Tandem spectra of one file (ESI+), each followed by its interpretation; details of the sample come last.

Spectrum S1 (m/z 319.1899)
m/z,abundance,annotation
69.0702,10,C5H9+
81.0701,15,C6H9+
91.0542,45,C7H7+
93.0700,15,C7H9+
95.0859,12,C7H11+
97.1011,43,C7H13+
105.0700,10,C8H9+
107.0857,11,C8H11+
109.1014,24,C8H13+
119.0856,10,C9H11+
121.1009,14,C9H13+
133.1012,11,C10H13+
147.1166,13,C11H15+
149.0968,25,C10H13O+
165.0911,95,C10H13O2+
177.0911,38,C11H13O2+
185.1321,10,C14H17+
187.1119,10,C13H15O+
189.0919,11,C12H13O2+
191.1071,13,C12H15O2+
203.1065,100,C13H15O2+
226.2164,15,
255.2112,30,
273.1861,30,C18H25O2+
273.2209,43,
301.1789,42,C19H25O3+
301.2159,29,
319.1898,43,C19H27O4+ (precursor)
Call: The ion is C19H27O4+. Retention time: 4.6 min.

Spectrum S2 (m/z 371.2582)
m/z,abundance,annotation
81.0700,13,C6H9+
93.0700,13,C7H9+
95.0857,17,C7H11+
107.0856,17,C8H11+
109.1012,16,C8H13+
121.1011,13,C9H13+
131.0855,13,C10H11+
133.1016,16,C10H13+
135.1169,13,C10H15+
145.1011,22,C11H13+
147.1164,22,C11H15+
157.1014,19,C12H13+
159.1173,34,C12H15+
161.1328,13,C12H17+
163.1121,7,C11H15O+
171.1167,12,C13H15+
183.1177,13,C14H15+
185.1331,20,C14H17+
197.1331,7,C15H17+
199.1483,14,C15H19+
211.1482,7,C16H19+
213.1643,8,C16H21+
225.1639,7,C17H21+
307.2438,11,
325.2528,17,C23H33O+
335.2363,30,C24H31O+
353.2477,94,C24H33O2+
371.2578,100,C24H35O3+ (precursor)
Call: The ion is C24H35O3+. Class: Steroids and steroid derivatives. Retention time: 4.7 min.

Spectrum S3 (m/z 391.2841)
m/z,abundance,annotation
81.0701,16,C6H9+
93.0699,9,C7H9+
95.0855,13,C7H11+
105.0699,22,C8H9+
107.0856,10,C8H11+
109.1012,7,C8H13+
119.0856,10,C9H11+
121.1012,8,C9H13+
131.0857,10,C10H11+
133.1013,21,C10H13+
135.1169,10,C10H15+
145.1013,16,C11H13+
147.1170,14,C11H15+
149.1330,7,C11H17+
159.1170,51,C12H15+
161.1328,14,C12H17+
173.1326,14,C13H17+
175.1478,6,C13H19+
185.1326,7,C14H17+
187.1481,6,C14H19+
199.1481,13,C15H19+
213.1637,10,C16H21+
319.2424,10,C24H31+
337.2522,19,C24H33O+
355.2635,100,C24H35O2+
356.2660,18,
373.2739,43,C24H37O3+
391.2878,7,C24H39O4+ (precursor)
Call: C24H39O4+; most likely C24H38O4 as [M+H]+. No structure assigned. Class: Steroids and steroid derivatives. Retention time: 4.7 min.
Candidates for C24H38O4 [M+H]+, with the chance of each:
- CC(CCC(=O)O)C1CCC2C3CC(=O)C4CC(O)CCC4(C)C3CCC12C 9%
- 3beta,7beta-Dihydroxychol-5-en-24-oic Acid, CC(CCC(=O)O)C1CCC2C3C(O)C=C4CC(O)CCC4(C)C3CCC12C 5%
- other 86%

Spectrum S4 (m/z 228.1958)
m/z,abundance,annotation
55.0548,16,C4H7+
57.0702,5,C4H9+
67.0548,22,C5H7+
69.0704,22,C5H9+
71.0495,7,C4H7O+
72.9052,4,
81.0702,41,C6H9+
83.0857,34,C6H11+
95.0856,100,C7H11+
97.0651,6,C6H9O+
97.1015,29,C7H13+
105.0701,6,C8H9+
109.1014,49,C8H13+
111.0285,5,
111.0807,6,C7H11O+
113.0609,5,
119.0858,8,C9H11+
133.1016,26,C10H13+
137.0963,6,
147.0811,8,
147.1176,20,C11H15+
149.1336,6,C11H17+
175.1480,44,C13H19+
193.1594,12,C13H21O+
Call: The ion is C13H26NO2+. Retention time: 4.7 min.

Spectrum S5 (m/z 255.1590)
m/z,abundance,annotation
57.0703,10,C4H9+
83.0858,4,
95.0858,5,C7H11+
109.1013,17,C8H13+
135.0806,4,C9H11O+
137.0961,6,C9H13O+
139.0755,10,C8H11O2+
149.1329,10,C11H17+
151.1481,12,C11H19+
167.1435,9,C11H19O+
191.1433,5,C13H19O+
193.1596,3,
195.1381,100,C12H19O2+
196.1413,8,
255.1582,4,C14H23O4+ (precursor)
Call: C14H23O4+; most likely C14H22O4 as [M+H]+. No structure assigned. Retention time: 4.8 min.

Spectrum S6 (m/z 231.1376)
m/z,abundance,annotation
81.0704,3,
135.0806,51,C9H11O+
159.1171,3,
161.0964,5,C11H13O+
173.0963,4,
175.1125,18,C12H15O+
185.1331,9,C14H17+
187.1119,100,C13H15O+
188.1166,5,
189.1277,31,C13H17O+
198.1042,4,
203.1440,8,C14H19O+
213.1275,59,C15H17O+
213.1636,5,
231.1384,78,C15H19O2+ (precursor)
Call: The ion is C15H19O2+. Retention time: 4.8 min.

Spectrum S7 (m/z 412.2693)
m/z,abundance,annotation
67.0545,5,C5H7+
79.0545,4,
81.0701,10,C6H9+
82.0653,5,C5H8N+
93.0699,8,C7H9+
95.0856,9,C7H11+
100.0396,6,C4H6NO2+
107.0855,6,C8H11+
109.1012,5,C8H13+
121.1013,7,C9H13+
133.1011,3,
135.1169,5,C10H15+
145.1011,3,
247.2051,10,C17H27O+
264.2319,6,C17H30NO+
276.2321,24,C18H30NO+
277.2155,4,
282.2424,14,C17H32NO2+
294.2426,100,C18H32NO2+
295.2469,12,
364.2481,12,C21H34NO4+
394.2564,5,
Call: The ion is C22H38NO6+. Retention time: 4.8 min.

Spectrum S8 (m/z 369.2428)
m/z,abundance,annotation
67.0544,3,C5H7+
81.0700,9,C6H9+
93.0700,3,C7H9+
95.0856,7,C7H11+
119.0854,3,C9H11+
121.0646,6,C8H9O+
121.1011,7,C9H13+
131.0853,3,C10H11+
133.1011,4,C10H13+
145.1012,7,C11H13+
147.1173,2,C11H15+
157.1012,6,C12H13+
159.1172,6,C12H15+
161.0963,2,C11H13O+
171.1166,3,C13H15+
173.0964,16,C12H13O+
175.1119,15,C12H15O+
185.1321,2,C14H17+
187.1116,6,C13H15O+
201.1264,3,
211.0938,2,
227.1430,3,C16H19O+
251.1784,2,
315.1970,7,C20H27O3+
327.1958,4,C21H27O3+
333.2212,3,C24H29O+
351.2318,9,C24H31O2+
369.2423,100,C24H33O3+ (precursor)
Call: The ion is C24H33O3+. Class: Steroids and steroid derivatives. Retention time: 4.8 min.

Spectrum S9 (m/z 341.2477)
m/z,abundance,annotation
79.0545,4,C6H7+
81.0702,15,C6H9+
83.0857,5,C6H11+
93.0699,6,C7H9+
95.0856,13,C7H11+
105.0698,21,C8H9+
107.0857,13,C8H11+
109.1013,6,C8H13+
117.0703,4,C9H9+
121.1012,12,C9H13+
131.0855,13,C10H11+
133.1015,17,C10H13+
135.1169,11,C10H15+
143.0859,5,C11H11+
145.1011,30,C11H13+
147.1170,20,C11H15+
149.1323,4,C11H17+
157.1008,10,C12H13+
159.1169,20,C12H15+
171.1165,6,C13H15+
173.1324,4,C13H17+
177.1279,5,C12H17O+
185.1326,15,C14H17+
195.1382,4,C12H19O2+
199.1483,17,C15H19+
322.2372,7,
323.2383,23,C23H31O+
341.2471,100,C23H33O2+ (precursor)
Call: The ion is C23H33O2+. Class: Steroids and steroid derivatives. Retention time: 4.8 min.

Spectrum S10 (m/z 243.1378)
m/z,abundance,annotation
55.0549,5,C4H7+
62.0901,3,
67.0540,4,
81.0701,6,C6H9+
99.9835,4,
145.1014,6,C11H13+
151.1120,4,
157.1015,5,C12H13+
159.1171,9,C12H15+
163.0755,53,C10H11O2+
173.0956,9,C12H13O+
174.1040,8,
187.1118,19,C13H15O+
187.1489,5,C14H19+
201.1277,7,C14H17O+
215.1435,100,C15H19O+
216.1475,6,
225.1292,5,
243.1377,79,C16H19O2+ (precursor)
Call: The ion is C16H19O2+. Retention time: 4.8 min.

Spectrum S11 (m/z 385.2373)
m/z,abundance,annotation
81.0702,2,C6H9+
83.0493,2,C5H7O+
93.0699,2,C7H9+
97.0648,4,C6H9O+
119.0856,3,C9H11+
121.1009,2,C9H13+
123.0808,2,C8H11O+
145.1010,2,C11H13+
147.1174,3,C11H15+
155.0860,2,C12H11+
171.1163,2,C13H15+
173.0958,7,C12H13O+
185.1324,2,C14H17+
193.1011,2,C15H13+
195.1172,2,C15H15+
201.1264,2,
207.1166,4,C16H15+
209.1324,2,C16H17+
216.1144,6,C14H16O2+•
223.1481,2,C17H19+
225.1266,3,C16H17O+
239.1438,2,C17H19O+
266.1660,4,C19H22O+•
309.1836,2,
323.2004,6,C22H27O2+
349.2160,5,C24H29O2+
367.2271,22,C24H31O3+
385.2372,100,C24H33O4+ (precursor)
Call: The ion is C24H33O4+. Class: Steroids and steroid derivatives. Retention time: 4.9 min.

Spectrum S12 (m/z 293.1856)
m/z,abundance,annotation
83.0858,5,C6H11+
108.0808,35,C7H10N+
126.0914,7,C7H12NO+
150.0914,14,C9H12NO+
168.1021,100,C9H14NO2+
169.1057,5,
275.1750,5,C16H23N2O2+
293.1855,5,C16H25N2O3+ (precursor)
Call: The ion is C16H25N2O3+. Retention time: 4.9 min.

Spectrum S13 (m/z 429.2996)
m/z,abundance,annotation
69.0703,29,C5H9+
75.0265,24,
81.0701,39,C6H9+
91.0548,24,C7H7+
93.0697,26,C7H9+
95.0857,100,C7H11+
105.0696,34,C8H9+
107.0856,45,C8H11+
109.1012,40,C8H13+
119.0860,29,C9H11+
121.1013,43,C9H13+
123.1167,33,C9H15+
133.1012,37,C10H13+
143.0862,26,C11H11+
145.1015,33,C11H13+
147.1172,42,C11H15+
157.1007,31,C12H13+
159.1168,46,C12H15+
185.1333,25,C14H17+
209.1326,35,C16H17+
211.1482,32,C16H19+
213.1647,39,C16H21+
220.8891,26,
229.1570,24,
269.1912,31,C19H25O+
281.2265,39,C21H29+
393.2789,79,C27H37O2+
411.2895,96,C27H39O3+
Call: The ion is C27H41O4+. Retention time: 4.9 min.

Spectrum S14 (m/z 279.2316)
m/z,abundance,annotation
55.0547,4,C4H7+
57.0704,4,
67.0547,56,C5H7+
69.0702,10,C5H9+
79.0546,8,C6H7+
80.9481,9,
81.0701,100,C6H9+
82.0738,3,
83.0856,4,C6H11+
93.0700,9,C7H9+
95.0856,92,C7H11+
97.1014,3,
107.0855,10,C8H11+
109.1013,46,C8H13+
119.0853,3,
121.1013,16,C9H13+
123.1169,27,C9H15+
133.1012,4,
135.1170,10,C10H15+
137.1326,17,C10H17+
145.1012,4,C11H13+
149.1326,8,C11H17+
151.1481,5,C11H19+
159.1171,4,
173.1328,14,
181.1228,4,C11H17O2+
261.2224,4,C18H29O+
279.2332,33,C18H31O2+ (precursor)
Call: The ion is C18H31O2+. Class: Fatty Acyls. Retention time: 4.9 min.

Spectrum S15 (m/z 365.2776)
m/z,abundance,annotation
75.8722,2,
91.9144,3,
122.1220,2,
126.0525,56,C4H9NNaO2+
225.9107,3,
240.2326,32,C15H30NO+
241.2372,3,
262.2139,46,C15H29NNaO+
307.2716,50,C17H36N2NaO+
308.2744,5,
325.7387,3,
365.2769,100,C19H38N2NaO3+ (precursor)
Call: [M+Na]+ of C19H38N2O3: Lauramidopropyl betaine, CCCCCCCCCCCC(=O)NCCC[N+](C)(C)CC(=O)[O-], or an isomer much like it. Class: Carboxylic acids and derivatives. Retention time: 4.9 min.
Candidates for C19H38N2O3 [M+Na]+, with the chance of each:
- Lauramidopropyl betaine, CCCCCCCCCCCC(=O)NCCC[N+](C)(C)CC(=O)[O-] 94%
- other 6%

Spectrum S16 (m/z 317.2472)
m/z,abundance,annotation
67.0546,8,C5H7+
81.0701,12,C6H9+
93.0700,15,C7H9+
95.0856,10,C7H11+
105.0697,6,C8H9+
107.0856,18,C8H11+
109.1013,13,C8H13+
119.0855,8,C9H11+
121.1013,11,C9H13+
123.1166,5,C9H15+
131.0853,4,C10H11+
133.1010,7,C10H13+
135.1169,23,C10H15+
145.1012,5,C11H13+
147.1169,12,C11H15+
149.0959,5,C10H13O+
149.1327,44,C11H17+
159.1170,8,C12H15+
161.1325,11,C12H17+
163.1480,4,C12H19+
175.1482,7,C13H19+
193.1234,5,C12H17O2+
255.2100,5,C19H27+
257.2263,11,C19H29+
271.2050,7,C19H27O+
281.2267,15,C21H29+
299.2360,26,C21H31O+
317.2470,100,C21H33O2+ (precursor)
Call: The ion is C21H33O2+. Retention time: 4.9 min.

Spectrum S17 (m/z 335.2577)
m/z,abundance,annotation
81.0700,22,
93.0699,22,
95.0856,30,C7H11+
105.0699,16,C8H9+
107.0856,39,C8H11+
109.1012,37,C8H13+
119.0856,15,C9H11+
121.1012,29,C9H13+
123.1169,15,C9H15+
131.0855,11,C10H11+
133.1012,21,C10H13+
135.1168,43,C10H15+
145.1012,16,C11H13+
147.1170,41,C11H15+
149.1326,38,C11H17+
159.1169,25,C12H15+
161.1326,29,C12H17+
173.1326,15,C13H17+
175.1480,13,C13H19+
185.1325,13,
187.1480,13,C14H19+
255.2105,20,C19H27+
271.2061,10,
281.2261,51,C21H29+
299.2367,100,C21H31O+
300.2405,17,
317.2471,44,C21H33O2+
335.2586,85,C21H35O3+ (precursor)
Call: Level 3: C21H34O3 | [M+H]+ | 11-Keto-pregnanediol or isomer | CC(O)C1CCC2C3CCC4CC(O)CCC4(C)C3C(=O)CC12C. Class: Lipids and lipid-like molecules > Steroids and steroid derivatives. Retention time: 4.9 min.

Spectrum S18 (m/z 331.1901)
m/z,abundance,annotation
93.0701,5,C7H9+
95.0856,10,C7H11+
97.0651,4,C6H9O+
105.0700,7,C8H9+
107.0857,18,C8H11+
109.1013,4,C8H13+
119.0860,7,C9H11+
121.0648,6,C8H9O+
123.0807,4,C8H11O+
135.1168,4,C10H15+
145.1006,7,C11H13+
147.1168,6,C11H15+
163.1120,56,C11H15O+
173.0966,6,C12H13O+
189.1279,5,C13H17O+
203.1063,47,C13H15O2+
225.1280,6,C16H17O+
239.1443,6,
253.1962,4,C19H25+
267.1746,18,C19H23O+
269.1892,5,C19H25O+
271.2054,11,
285.1853,12,C19H25O2+
295.1703,7,C20H23O2+
295.2045,6,
313.1803,7,C20H25O3+
313.2159,17,
331.1899,100,C20H27O4+ (precursor)
Call: The ion is C20H27O4+. Retention time: 4.9 min.

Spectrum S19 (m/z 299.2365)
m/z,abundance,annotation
67.0549,6,C5H7+
81.0705,26,C6H9+
93.0700,12,C7H9+
95.0860,31,C7H11+
105.0698,11,C8H9+
107.0858,14,C8H11+
109.1017,25,C8H13+
119.0864,9,C9H11+
121.1017,29,C9H13+
131.0861,22,C10H11+
135.1171,7,C10H15+
143.0863,7,C11H11+
145.1013,52,C11H13+
147.1171,22,C11H15+
149.1332,6,C11H17+
155.0862,9,C12H11+
157.1015,11,C12H13+
159.1174,14,C12H15+
171.1172,14,C13H15+
173.1333,11,C13H17+
197.1335,24,C15H17+
211.1492,31,C16H19+
225.1640,22,C17H21+
253.1954,33,C19H25+
265.9078,6,
271.1703,7,
281.2262,41,C21H29+
299.2377,100,C21H31O+ (precursor)
Call: The ion is C21H31O+. Possibly an in-source product of S16. Retention time: 4.9 min.

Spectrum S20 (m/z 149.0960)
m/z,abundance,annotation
65.0390,1,C5H5+
79.0544,4,C6H7+
91.0543,4,C7H7+
93.0699,17,C7H9+
103.0541,1,C8H7+
105.0699,9,C8H9+
106.0778,1,
107.0854,1,C8H11+
116.0619,1,
119.0853,2,C9H11+
121.0285,4,
121.1012,18,C9H13+
122.1047,1,
123.0804,2,C8H11O+
131.0854,1,C10H11+
149.0962,100,C10H13O+ (precursor)
Call: The ion is C10H13O+. Retention time: 4.9 min.

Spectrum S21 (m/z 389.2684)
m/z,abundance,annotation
81.0700,20,C6H9+
93.0699,17,C7H9+
95.0854,26,C7H11+
105.0698,22,C8H9+
107.0853,19,C8H11+
109.1013,20,C8H13+
115.0754,14,C6H11O2+
119.0854,16,C9H11+
121.1015,28,C9H13+
133.1012,21,C10H13+
135.1168,28,C10H15+
147.1168,65,C11H15+
159.1168,16,C12H15+
163.1118,17,C11H15O+
165.1278,18,C11H17O+
173.1326,29,C13H17+
175.1120,17,C12H15O+
177.1272,17,C12H17O+
181.1218,27,C11H17O2+
193.1222,86,C12H17O2+
195.1380,22,C12H19O2+
207.1381,20,C13H19O2+
221.1534,15,C14H21O2+
335.2367,59,C24H31O+
353.2479,88,C24H33O2+
354.2512,16,
371.2588,57,C24H35O3+
389.2699,100,C24H37O4+ (precursor)
Call: The ion is C24H37O4+. Class: Steroids and steroid derivatives. Retention time: 5.0 min.
Candidates, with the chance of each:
- CC(CCC(=O)O)C1CCC2C3C(=O)C(O)C4CC(O)CCC4(C)C3CCC12C as [M+H-H2O]+ 30%
- 9(11),(5beta)-Cholenic acid-3alpha-ol-12-one, CC(CCC(=O)O)C1CCC2C3CCC4CC(O)CCC4(C)C3=CC(=O)C12C as [M+H]+ 7%
- 3beta-Hydroxy-11-oxo-5beta-chol-8-en-24-oic Acid, CC(CCC(=O)O)C1CCC2C3=C(C(=O)CC21C)C1(C)CCC(O)CC1CC3 as [M+H]+ 5%
- 3,6-Diketocholanic acid, CC(CCC(=O)O)C1CCC2C3CC(=O)C4CC(=O)CCC4(C)C3CCC12C as [M+H]+ 4%
- other 54%

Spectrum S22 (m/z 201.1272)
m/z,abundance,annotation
67.0005,3,
74.0968,6,
95.0853,6,C7H11+
102.0988,3,
131.0862,3,C10H11+
131.9740,3,
145.1012,14,C11H13+
150.1374,3,
159.1170,7,C12H15+
168.0256,3,
173.0957,4,C12H13O+
186.1041,7,C13H14O+•
201.1273,100,C14H17O+ (precursor)
Call: The ion is C14H17O+. Retention time: 5.0 min.
Candidates, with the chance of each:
- Pterosin B, Cc1cc2c(c(C)c1CCO)C(=O)C(C)C2 as [M+H-H2O]+ 30%
- tetracyclo[9.3.0.01,4.05,9]tetradeca-7,10-dien-2-one, O=C1CC2C3CC=CC3C=C3CCCC132 as [M+H]+ 23%
- 5-methyl-1,2,3,7,8,9-hexahydrocyclopenta[a]naphthalen-6-one, Cc1cc2c(c3c1C(=O)CCC3)CCC2 as [M+H]+ 4%
- other 43%

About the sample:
Sample origin: Rattus norvegicus
Mass spectrometer: Q Exactive
Preparation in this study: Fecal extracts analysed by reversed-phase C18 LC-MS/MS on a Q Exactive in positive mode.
Treatment: prebiotic diet
Setting: chronic disruption of rhythms
Material: feces
Title: ONR Primary - Rat - fecal
Tags: ONR, Stool, metabolomics, sleep, GNPS
